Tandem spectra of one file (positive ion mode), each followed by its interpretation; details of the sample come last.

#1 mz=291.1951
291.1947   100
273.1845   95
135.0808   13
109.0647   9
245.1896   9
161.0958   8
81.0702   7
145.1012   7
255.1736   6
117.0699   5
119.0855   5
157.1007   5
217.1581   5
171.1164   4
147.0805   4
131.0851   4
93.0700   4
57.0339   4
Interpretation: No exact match. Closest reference: FA 18:2;O3 ([M+H-2H2O]+ 293.2111), shifted by -2.0157 (-H2). (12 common, 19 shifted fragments) That gives C18H27O3+. Treat the relationship as a lead only. Retention 822 s.
Assigned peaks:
81.0702 = C6H9+
93.0700 = C7H9+
109.0647 = C7H9O+
117.0699 = C9H9+
119.0855 = C9H11+
131.0851 = C10H11+
135.0808 = C9H11O+
145.1012 = C11H13+
147.0805 = C10H11O+
157.1007 = C12H13+
161.0958 = C11H13O+
171.1164 = C13H15+
245.1896 = C17H25O+ loss of CH2O2
255.1736 = C18H23O+ loss of 2 H2O
273.1845 = C18H25O2+ loss of H2O
291.1947 = precursor

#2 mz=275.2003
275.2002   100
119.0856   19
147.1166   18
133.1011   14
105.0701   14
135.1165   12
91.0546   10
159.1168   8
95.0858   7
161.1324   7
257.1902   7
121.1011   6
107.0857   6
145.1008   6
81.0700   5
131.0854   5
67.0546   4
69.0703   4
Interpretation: Ion formula C18H27O2+; adduct and structure open. Likely class: Fatty Acyls. Estimated probability 1.00. Retention 834 s.
Assigned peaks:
67.0546 = C5H7+
69.0703 = C5H9+
81.0700 = C6H9+
91.0546 = C7H7+
95.0858 = C7H11+
105.0701 = C8H9+
107.0857 = C8H11+
119.0856 = C9H11+
121.1011 = C9H13+
131.0854 = C10H11+
133.1011 = C10H13+
135.1165 = C10H15+
145.1008 = C11H13+
147.1166 = C11H15+
159.1168 = C12H15+
161.1324 = C12H17+
257.1902 = C18H25O+ loss of H2O
275.2002 = precursor

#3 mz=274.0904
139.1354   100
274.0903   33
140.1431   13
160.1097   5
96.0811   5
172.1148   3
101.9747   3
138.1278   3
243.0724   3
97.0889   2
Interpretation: Not annotated. Retention 842 s.

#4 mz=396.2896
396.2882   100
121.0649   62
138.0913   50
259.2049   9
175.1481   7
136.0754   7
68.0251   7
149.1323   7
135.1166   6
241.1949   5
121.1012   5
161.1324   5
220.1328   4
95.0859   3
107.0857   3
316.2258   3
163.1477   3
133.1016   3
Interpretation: C26H38NO2+; most likely C26H37NO2 as [M+H]+. No structure assigned. Likely class: Phenols. Estimated probability 0.95. Retention 842 s.
Assigned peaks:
95.0859 = C7H11+
107.0857 = C8H11+
121.0649 = C8H9O+
121.1012 = C9H13+
133.1016 = C10H13+
135.1166 = C10H15+
136.0754 = C8H10NO+
138.0913 = C8H12NO+
149.1323 = C11H17+
161.1324 = C12H17+
163.1477 = C12H19+
175.1481 = C13H19+
220.1328 = C13H18NO2+
241.1949 = C18H25+
259.2049 = C18H27O+
396.2882 = precursor

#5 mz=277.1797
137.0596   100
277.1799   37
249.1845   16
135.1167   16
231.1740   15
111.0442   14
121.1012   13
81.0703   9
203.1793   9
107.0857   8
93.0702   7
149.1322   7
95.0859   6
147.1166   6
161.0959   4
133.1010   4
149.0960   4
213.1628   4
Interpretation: Ion formula C17H25O3+; adduct and structure open. Estimated probability 1.00. Retention 852 s.
Assigned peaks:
81.0703 = C6H9+
93.0702 = C7H9+
95.0859 = C7H11+
107.0857 = C8H11+
111.0442 = C6H7O2+
121.1012 = C9H13+
133.1010 = C10H13+
135.1167 = C10H15+
137.0596 = C8H9O2+
147.1166 = C11H15+
149.0960 = C10H13O+
149.1322 = C11H17+
161.0959 = C11H13O+
203.1793 = C15H23+ loss of C2H2O3
213.1628 = C16H21+ loss of CH2O2 + H2O
231.1740 = C16H23O+ loss of CH2O2
249.1845 = C16H25O2+ loss of CO
277.1799 = precursor

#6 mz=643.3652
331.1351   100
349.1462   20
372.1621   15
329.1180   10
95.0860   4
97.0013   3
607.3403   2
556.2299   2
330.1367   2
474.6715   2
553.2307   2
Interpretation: No annotation. Retention 864 s.

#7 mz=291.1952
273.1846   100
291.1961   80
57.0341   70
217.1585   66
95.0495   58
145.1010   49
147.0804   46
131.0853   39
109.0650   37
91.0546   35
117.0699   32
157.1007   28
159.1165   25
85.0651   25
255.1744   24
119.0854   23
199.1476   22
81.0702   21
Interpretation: Ion formula C18H27O3+; adduct and structure open. Estimated probability 1.00. Retention 864 s.
Assigned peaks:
57.0341 = C3H5O+
81.0702 = C6H9+
85.0651 = C5H9O+
91.0546 = C7H7+
95.0495 = C6H7O+
109.0650 = C7H9O+
117.0699 = C9H9+
119.0854 = C9H11+
131.0853 = C10H11+
145.1010 = C11H13+
147.0804 = C10H11O+
157.1007 = C12H13+
159.1165 = C12H15+
199.1476 = C15H19+ loss of C3H8O3
217.1585 = C15H21O+ loss of C3H6O2
255.1744 = C18H23O+ loss of 2 H2O
273.1846 = C18H25O2+ loss of H2O
291.1961 = precursor

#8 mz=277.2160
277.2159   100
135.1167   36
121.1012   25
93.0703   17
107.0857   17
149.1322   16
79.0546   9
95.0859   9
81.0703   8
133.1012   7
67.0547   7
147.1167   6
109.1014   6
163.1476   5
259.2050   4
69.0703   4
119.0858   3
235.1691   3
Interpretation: Ion formula C18H29O2+; adduct and structure open. Estimated probability 1.00. Retention 865 s.
Assigned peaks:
67.0547 = C5H7+
69.0703 = C5H9+
79.0546 = C6H7+
81.0703 = C6H9+
93.0703 = C7H9+
95.0859 = C7H11+
107.0857 = C8H11+
109.1014 = C8H13+
119.0858 = C9H11+
121.1012 = C9H13+
133.1012 = C10H13+
135.1167 = C10H15+
147.1167 = C11H15+
149.1322 = C11H17+
163.1476 = C12H19+
235.1691 = C15H23O2+ loss of C3H6
259.2050 = C18H27O+ loss of H2O
277.2159 = precursor

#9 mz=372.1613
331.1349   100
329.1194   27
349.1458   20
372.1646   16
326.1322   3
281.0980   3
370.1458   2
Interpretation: No annotation. Retention 871 s.

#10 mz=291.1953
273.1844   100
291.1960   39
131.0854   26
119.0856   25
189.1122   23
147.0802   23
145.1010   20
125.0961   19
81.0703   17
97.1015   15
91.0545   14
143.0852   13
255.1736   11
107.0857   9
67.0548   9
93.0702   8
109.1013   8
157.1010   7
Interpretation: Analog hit: FA 18:2;O3 | [M+H-2H2O]+ | delta -2.0157 | -H2. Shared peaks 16, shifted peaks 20. That gives C18H27O3+. The link is tentative. Retention 875 s.
Assigned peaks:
67.0548 = C5H7+
81.0703 = C6H9+
91.0545 = C7H7+
93.0702 = C7H9+
97.1015 = C7H13+
107.0857 = C8H11+
109.1013 = C8H13+
119.0856 = C9H11+
125.0961 = C8H13O+
131.0854 = C10H11+
143.0852 = C11H11+
145.1010 = C11H13+
147.0802 = C10H11O+
157.1010 = C12H13+
255.1736 = C18H23O+ loss of 2 H2O
273.1844 = C18H25O2+ loss of H2O
291.1960 = precursor

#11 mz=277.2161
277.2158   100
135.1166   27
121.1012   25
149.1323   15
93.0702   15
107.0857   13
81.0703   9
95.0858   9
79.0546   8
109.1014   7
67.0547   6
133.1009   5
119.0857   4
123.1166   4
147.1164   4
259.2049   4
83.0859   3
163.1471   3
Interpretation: Ion formula C18H29O2+; adduct and structure open. Estimated probability 1.00. Retention 876 s.
Assigned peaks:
67.0547 = C5H7+
79.0546 = C6H7+
81.0703 = C6H9+
83.0859 = C6H11+
93.0702 = C7H9+
95.0858 = C7H11+
107.0857 = C8H11+
109.1014 = C8H13+
119.0857 = C9H11+
121.1012 = C9H13+
123.1166 = C9H15+
133.1009 = C10H13+
135.1166 = C10H15+
147.1164 = C11H15+
149.1323 = C11H17+
163.1471 = C12H19+
259.2049 = C18H27O+ loss of H2O
277.2158 = precursor

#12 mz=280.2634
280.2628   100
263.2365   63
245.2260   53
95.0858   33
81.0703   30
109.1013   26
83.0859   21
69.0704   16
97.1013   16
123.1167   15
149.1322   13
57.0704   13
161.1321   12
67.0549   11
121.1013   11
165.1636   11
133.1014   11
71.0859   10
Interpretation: Ion formula C18H34NO+; adduct and structure open. Estimated probability 0.96. Retention 877 s.
Assigned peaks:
57.0704 = C4H9+
67.0549 = C5H7+
69.0704 = C5H9+
71.0859 = C5H11+
81.0703 = C6H9+
83.0859 = C6H11+
95.0858 = C7H11+
97.1013 = C7H13+
109.1013 = C8H13+
121.1013 = C9H13+
123.1167 = C9H15+
133.1014 = C10H13+
149.1322 = C11H17+
165.1636 = C12H21+
245.2260 = C18H29+ loss of H2O + NH3
263.2365 = C18H31O+ loss of NH3
280.2628 = precursor

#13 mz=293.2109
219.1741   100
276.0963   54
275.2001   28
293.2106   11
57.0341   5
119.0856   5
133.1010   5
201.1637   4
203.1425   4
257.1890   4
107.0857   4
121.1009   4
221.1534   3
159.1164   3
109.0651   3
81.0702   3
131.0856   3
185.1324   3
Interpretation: Ion formula C18H29O3+; adduct and structure open. Estimated probability 1.00. Retention 888 s.
Assigned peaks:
57.0341 = C3H5O+
119.0856 = C9H11+
133.1010 = C10H13+
219.1741 = C15H23O+ loss of C3H6O2
275.2001 = C18H27O2+ loss of H2O
293.2106 = precursor

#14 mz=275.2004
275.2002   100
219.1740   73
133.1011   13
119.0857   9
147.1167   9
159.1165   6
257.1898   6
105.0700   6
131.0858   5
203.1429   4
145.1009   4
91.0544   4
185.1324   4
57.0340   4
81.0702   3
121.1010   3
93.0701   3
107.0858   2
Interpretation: Ion formula C18H27O2+; adduct and structure open. Estimated probability 1.00. Retention 888 s.
Assigned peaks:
57.0340 = C3H5O+
81.0702 = C6H9+
91.0544 = C7H7+
105.0700 = C8H9+
119.0857 = C9H11+
121.1010 = C9H13+
131.0858 = C10H11+
133.1011 = C10H13+
145.1009 = C11H13+
147.1167 = C11H15+
159.1165 = C12H15+
185.1324 = C14H17+ loss of C4H10O2
203.1429 = C14H19O+ loss of C4H8O
219.1740 = C15H23O+ loss of C3H4O
257.1898 = C18H25O+ loss of H2O
275.2002 = precursor

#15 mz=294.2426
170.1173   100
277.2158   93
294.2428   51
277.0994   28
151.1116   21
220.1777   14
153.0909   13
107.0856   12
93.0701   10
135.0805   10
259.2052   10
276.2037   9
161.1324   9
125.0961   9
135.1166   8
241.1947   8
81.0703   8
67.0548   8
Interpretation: Ion formula C18H32NO2+; adduct and structure open. Estimated probability 0.98. Retention 889 s.
Assigned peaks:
67.0548 = C5H7+
81.0703 = C6H9+
93.0701 = C7H9+
107.0856 = C8H11+
125.0961 = C8H13O+
135.0805 = C9H11O+
135.1166 = C10H15+
151.1116 = C10H15O+
153.0909 = C9H13O2+
161.1324 = C12H17+
170.1173 = C9H16NO2+
241.1947 = C18H25+ loss of 2 H2O + NH3
259.2052 = C18H27O+ loss of H2O + NH3
277.2158 = C18H29O2+ loss of NH3
294.2428 = precursor

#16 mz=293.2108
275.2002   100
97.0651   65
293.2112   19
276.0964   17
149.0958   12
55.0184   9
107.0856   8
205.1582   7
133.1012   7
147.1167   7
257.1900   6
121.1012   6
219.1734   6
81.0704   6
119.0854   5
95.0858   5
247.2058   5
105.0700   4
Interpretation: Ion formula C18H29O3+; adduct and structure open. Estimated probability 1.00. Retention 900 s.
Assigned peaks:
55.0184 = C3H3O+
81.0704 = C6H9+
95.0858 = C7H11+
97.0651 = C6H9O+
105.0700 = C8H9+
107.0856 = C8H11+
119.0854 = C9H11+
121.1012 = C9H13+
133.1012 = C10H13+
147.1167 = C11H15+
149.0958 = C10H13O+
205.1582 = C14H21O+ loss of C4H8O2
219.1734 = C15H23O+ loss of C3H6O2
247.2058 = C17H27O+ loss of CH2O2
257.1900 = C18H25O+ loss of 2 H2O
275.2002 = C18H27O2+ loss of H2O
293.2112 = precursor

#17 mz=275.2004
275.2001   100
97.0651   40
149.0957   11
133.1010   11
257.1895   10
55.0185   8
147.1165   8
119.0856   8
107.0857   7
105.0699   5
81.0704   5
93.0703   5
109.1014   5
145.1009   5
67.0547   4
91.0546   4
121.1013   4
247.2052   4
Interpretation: Ion formula C18H27O2+; adduct and structure open. Estimated probability 1.00. Possibly an in-source product of scan 16. Retention 900 s.
Assigned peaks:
55.0185 = C3H3O+
67.0547 = C5H7+
81.0704 = C6H9+
91.0546 = C7H7+
93.0703 = C7H9+
97.0651 = C6H9O+
105.0699 = C8H9+
107.0857 = C8H11+
109.1014 = C8H13+
119.0856 = C9H11+
121.1013 = C9H13+
133.1010 = C10H13+
145.1009 = C11H13+
147.1165 = C11H15+
149.0957 = C10H13O+
247.2052 = C17H27O+ loss of CO
257.1895 = C18H25O+ loss of H2O
275.2001 = precursor

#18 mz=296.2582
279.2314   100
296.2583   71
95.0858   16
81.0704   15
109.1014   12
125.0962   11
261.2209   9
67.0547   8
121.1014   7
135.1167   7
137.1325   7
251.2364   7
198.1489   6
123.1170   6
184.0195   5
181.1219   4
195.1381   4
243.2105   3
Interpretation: Ion formula C18H34NO2+; adduct and structure open. Estimated probability 1.00. Retention 901 s.
Assigned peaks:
67.0547 = C5H7+
81.0704 = C6H9+
95.0858 = C7H11+
109.1014 = C8H13+
121.1014 = C9H13+
123.1170 = C9H15+
125.0962 = C8H13O+
135.1167 = C10H15+
137.1325 = C10H17+
198.1489 = C11H20NO2+ loss of C7H14
251.2364 = C17H31O+ loss of CH3NO
261.2209 = C18H29O+ loss of H2O + NH3
279.2314 = C18H31O2+ loss of NH3
296.2583 = precursor

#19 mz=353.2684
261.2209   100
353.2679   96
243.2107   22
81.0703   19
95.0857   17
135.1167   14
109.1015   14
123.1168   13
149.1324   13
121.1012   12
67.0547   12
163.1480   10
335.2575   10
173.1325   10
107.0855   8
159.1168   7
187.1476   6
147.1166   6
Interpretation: Ion formula C21H37O4+; adduct and structure open. Likely class: Fatty Acyls. Estimated probability 1.00. Retention 903 s.
Assigned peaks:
67.0547 = C5H7+
81.0703 = C6H9+
95.0857 = C7H11+
107.0855 = C8H11+
109.1015 = C8H13+
121.1012 = C9H13+
123.1168 = C9H15+
135.1167 = C10H15+
147.1166 = C11H15+
149.1324 = C11H17+
159.1168 = C12H15+
163.1480 = C12H19+
173.1325 = C13H17+
187.1476 = C14H19+
243.2107 = C18H27+
261.2209 = C18H29O+ loss of C3H8O3
335.2575 = C21H35O3+ loss of H2O
353.2679 = precursor

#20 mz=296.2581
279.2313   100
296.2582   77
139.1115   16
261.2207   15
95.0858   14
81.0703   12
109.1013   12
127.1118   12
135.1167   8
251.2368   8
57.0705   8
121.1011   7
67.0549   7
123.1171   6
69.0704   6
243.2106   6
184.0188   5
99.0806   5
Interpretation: Ion formula C18H34NO2+; adduct and structure open. Estimated probability 1.00. Retention 912 s.
Assigned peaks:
57.0705 = C4H9+
67.0549 = C5H7+
69.0704 = C5H9+
81.0703 = C6H9+
95.0858 = C7H11+
99.0806 = C6H11O+
109.1013 = C8H13+
121.1011 = C9H13+
123.1171 = C9H15+
127.1118 = C8H15O+
135.1167 = C10H15+
139.1115 = C9H15O+
243.2106 = C18H27+ loss of 2 H2O + NH3
251.2368 = C17H31O+ loss of CH3NO
261.2207 = C18H29O+ loss of H2O + NH3
279.2313 = C18H31O2+ loss of NH3
296.2582 = precursor

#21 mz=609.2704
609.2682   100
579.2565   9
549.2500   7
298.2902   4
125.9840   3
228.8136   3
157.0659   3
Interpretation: No annotation. Retention 912 s.

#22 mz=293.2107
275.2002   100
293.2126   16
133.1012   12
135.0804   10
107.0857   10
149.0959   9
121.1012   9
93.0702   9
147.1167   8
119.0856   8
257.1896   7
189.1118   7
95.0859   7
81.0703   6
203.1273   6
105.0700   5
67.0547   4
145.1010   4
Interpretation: Ion formula C18H29O3+; adduct and structure open. Estimated probability 0.99. Retention 914 s.
Assigned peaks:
67.0547 = C5H7+
81.0703 = C6H9+
93.0702 = C7H9+
95.0859 = C7H11+
105.0700 = C8H9+
107.0857 = C8H11+
119.0856 = C9H11+
121.1012 = C9H13+
133.1012 = C10H13+
135.0804 = C9H11O+
145.1010 = C11H13+
147.1167 = C11H15+
149.0959 = C10H13O+
257.1896 = C18H25O+ loss of 2 H2O
275.2002 = C18H27O2+ loss of H2O
293.2126 = precursor

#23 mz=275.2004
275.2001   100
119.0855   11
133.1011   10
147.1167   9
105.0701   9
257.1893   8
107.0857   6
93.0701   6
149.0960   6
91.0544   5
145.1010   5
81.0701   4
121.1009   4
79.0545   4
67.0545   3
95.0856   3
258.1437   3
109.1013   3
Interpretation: Ion formula C18H27O2+; adduct and structure open. Likely class: Fatty Acyls. Estimated probability 1.00. May be an in-source fragment of scan 22. Retention 915 s.
Assigned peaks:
67.0545 = C5H7+
79.0545 = C6H7+
81.0701 = C6H9+
91.0544 = C7H7+
93.0701 = C7H9+
95.0856 = C7H11+
105.0701 = C8H9+
107.0857 = C8H11+
109.1013 = C8H13+
119.0855 = C9H11+
121.1009 = C9H13+
133.1011 = C10H13+
145.1010 = C11H13+
147.1167 = C11H15+
149.0960 = C10H13O+
257.1893 = C18H25O+ loss of H2O
275.2001 = precursor

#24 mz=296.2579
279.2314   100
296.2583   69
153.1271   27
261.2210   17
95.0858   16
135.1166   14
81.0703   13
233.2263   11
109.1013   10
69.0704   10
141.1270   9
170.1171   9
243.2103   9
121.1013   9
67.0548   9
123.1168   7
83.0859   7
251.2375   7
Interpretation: Ion formula C18H34NO2+; adduct and structure open. Estimated probability 1.00. Retention 924 s.
Assigned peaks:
67.0548 = C5H7+
69.0704 = C5H9+
81.0703 = C6H9+
83.0859 = C6H11+
95.0858 = C7H11+
109.1013 = C8H13+
121.1013 = C9H13+
123.1168 = C9H15+
135.1166 = C10H15+
141.1270 = C9H17O+
153.1271 = C10H17O+
170.1171 = C9H16NO2+
233.2263 = C17H29+ loss of CH5NO2
243.2103 = C18H27+ loss of 2 H2O + NH3
251.2375 = C17H31O+ loss of CH3NO
261.2210 = C18H29O+ loss of H2O + NH3
279.2314 = C18H31O2+ loss of NH3
296.2583 = precursor

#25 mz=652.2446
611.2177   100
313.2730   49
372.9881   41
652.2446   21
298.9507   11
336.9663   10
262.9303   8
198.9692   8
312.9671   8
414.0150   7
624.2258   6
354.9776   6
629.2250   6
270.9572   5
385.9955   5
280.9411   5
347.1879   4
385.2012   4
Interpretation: Not annotated. Retention 930 s.

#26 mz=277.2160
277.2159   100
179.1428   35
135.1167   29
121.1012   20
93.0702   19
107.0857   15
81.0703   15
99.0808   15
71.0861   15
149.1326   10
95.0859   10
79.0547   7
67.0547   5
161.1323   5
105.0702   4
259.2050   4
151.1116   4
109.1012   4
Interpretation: Ion formula C18H29O2+; adduct and structure open. Estimated probability 1.00. Retention 937 s.
Assigned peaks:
67.0547 = C5H7+
71.0861 = C5H11+
79.0547 = C6H7+
81.0703 = C6H9+
93.0702 = C7H9+
95.0859 = C7H11+
99.0808 = C6H11O+
105.0702 = C8H9+
107.0857 = C8H11+
109.1012 = C8H13+
121.1012 = C9H13+
135.1167 = C10H15+
149.1326 = C11H17+
151.1116 = C10H15O+
161.1323 = C12H17+
179.1428 = C12H19O+ loss of C6H10O
259.2050 = C18H27O+ loss of H2O
277.2159 = precursor

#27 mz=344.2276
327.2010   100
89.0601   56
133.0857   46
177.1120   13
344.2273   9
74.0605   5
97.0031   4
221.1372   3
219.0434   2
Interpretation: C14H30O8, seen as [M+NH4]+; assigned to heptaethylene glycol, OCCOCCOCCOCCOCCOCCOCCO. Likely class: Organooxygen compounds. Estimated probability 0.94. Retention 939 s.
Candidates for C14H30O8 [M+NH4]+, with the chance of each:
0.94 heptaethylene glycol, OCCOCCOCCOCCOCCOCCOCCO
0.06 something else
Assigned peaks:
89.0601 = C4H9O2+ (*CCOCCO)
133.0857 = C6H13O3+ (*CCOCCOCCO)
177.1120 = C8H17O4+ (*CCOCCOCCOCCO)
327.2010 = C14H31O8+ loss of NH3
344.2273 = precursor

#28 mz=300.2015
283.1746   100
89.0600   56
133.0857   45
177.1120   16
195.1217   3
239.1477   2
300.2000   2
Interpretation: C12H26O7, seen as [M+NH4]+; assigned to Hexaethylene glycol, OCCOCCOCCOCCOCCOCCO. Likely class: Organooxygen compounds. Estimated probability 0.94. Retention 950 s.
Candidates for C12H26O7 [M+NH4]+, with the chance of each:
0.94 Hexaethylene glycol, OCCOCCOCCOCCOCCOCCO
0.06 something else
Assigned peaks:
89.0600 = C4H9O2+ (*CCOCCO)
133.0857 = C6H13O3+ (*CCOCCOCCO)
283.1746 = C12H27O7+ loss of NH3
300.2000 = precursor

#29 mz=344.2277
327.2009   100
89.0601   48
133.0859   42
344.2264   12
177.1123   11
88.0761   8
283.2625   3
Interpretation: C14H30O8, seen as [M+NH4]+; assigned to heptaethylene glycol, OCCOCCOCCOCCOCCOCCOCCO. Likely class: Organooxygen compounds. Estimated probability 0.93. Retention 955 s.
Candidates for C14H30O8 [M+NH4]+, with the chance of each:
0.93 heptaethylene glycol, OCCOCCOCCOCCOCCOCCOCCO
0.07 something else
Assigned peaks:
89.0601 = C4H9O2+ (*CCOCCO)
133.0859 = C6H13O3+ (*CCOCCOCCO)
177.1123 = C8H17O4+ (*CCOCCOCCOCCO)
327.2009 = C14H31O8+ loss of NH3
344.2264 = precursor

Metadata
Organism or sample type: Solanum
Mass spectrometer: Q Exactive Plus
Study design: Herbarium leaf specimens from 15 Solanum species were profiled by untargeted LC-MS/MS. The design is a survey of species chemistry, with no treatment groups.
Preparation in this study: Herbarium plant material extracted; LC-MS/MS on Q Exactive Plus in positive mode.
Material: herbarium plant specimen
Method: positive mode, Q Exactive Plus
Project: RFA Herbarium Solanum samples 2018
Tags: Solanum, Herbarium
